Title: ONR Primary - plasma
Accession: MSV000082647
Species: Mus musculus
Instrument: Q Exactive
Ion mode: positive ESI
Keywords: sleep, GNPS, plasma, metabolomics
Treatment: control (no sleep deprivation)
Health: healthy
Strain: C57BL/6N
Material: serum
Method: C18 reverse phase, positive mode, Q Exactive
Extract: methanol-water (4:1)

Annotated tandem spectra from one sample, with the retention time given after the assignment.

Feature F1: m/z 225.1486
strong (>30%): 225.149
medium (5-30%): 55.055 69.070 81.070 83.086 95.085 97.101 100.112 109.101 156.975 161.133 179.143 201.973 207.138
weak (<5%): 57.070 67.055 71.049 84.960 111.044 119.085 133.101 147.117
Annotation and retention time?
Fragments: 207.138 C13H19O2+, 179.143 C12H19O+, 161.133 C12H17+, 95.085 C7H11+, 83.086 C6H11+, 81.070 C6H9+. The ion is C13H21O3+. It comes off at 4.8 min.

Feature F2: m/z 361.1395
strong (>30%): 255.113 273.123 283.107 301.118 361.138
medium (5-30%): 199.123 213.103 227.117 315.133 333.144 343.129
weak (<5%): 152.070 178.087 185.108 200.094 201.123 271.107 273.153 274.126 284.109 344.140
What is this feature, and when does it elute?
Likely formula C18H20N2O6 ([M+H]+, ion C18H21N2O6+). It comes off at 2.9 min.
Structure candidates for C18H20N2O6 [M+H]+, most likely first: CC1=C(CCC(=O)O)C(=Cc2[nH]c(C=O)c(C)c2CCC(=O)O)NC1=O (in silico), p=0.09; Cc1c(-c2[nH]c(C=O)c(CCC(=O)O)c2C)[nH]c(C=O)c1CCC(=O)O (in silico), p=0.03; Cc1c(C=O)[nH]c(-c2[nH]c(C=O)c(C)c2CCC(=O)O)c1CCC(=O)O (in silico), p=0.03; other, p=0.85

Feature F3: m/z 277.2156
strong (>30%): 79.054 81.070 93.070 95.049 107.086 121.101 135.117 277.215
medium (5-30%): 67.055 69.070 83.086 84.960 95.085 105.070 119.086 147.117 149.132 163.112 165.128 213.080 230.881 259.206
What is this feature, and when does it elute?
Level 3: C18H30O3 | [M+H-H2O]+ | FA 18:3;O or isomer. Class: fatty acid. It comes off at 5.0 min.

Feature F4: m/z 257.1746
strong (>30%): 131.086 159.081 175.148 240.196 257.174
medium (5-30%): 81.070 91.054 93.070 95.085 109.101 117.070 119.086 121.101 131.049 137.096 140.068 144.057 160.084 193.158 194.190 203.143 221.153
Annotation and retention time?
The ion is C14H25O4+. Class: Fatty Acyls. It comes off at 4.1 min.

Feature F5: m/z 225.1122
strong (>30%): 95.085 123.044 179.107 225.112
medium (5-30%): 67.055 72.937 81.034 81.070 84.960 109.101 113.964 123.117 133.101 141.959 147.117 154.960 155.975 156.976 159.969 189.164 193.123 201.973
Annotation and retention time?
Main product ions: 179.107 C11H15O2+, 123.044 C7H7O2+, 95.085 C7H11+. Likely formula C12H16O4 ([M+H]+, ion C12H17O4+). It comes off at 4.5 min.
Structure candidates for C12H16O4 [M+H]+, most likely first: Olivetolcarboxylic acid, CCCCCc1cc(O)cc(O)c1C(=O)O, p=0.12; 2-hydroxy-5-butoxyphenylacetic acid, CCCCOc1ccc(O)c(CC(=O)O)c1, p=0.09; other, p=0.79
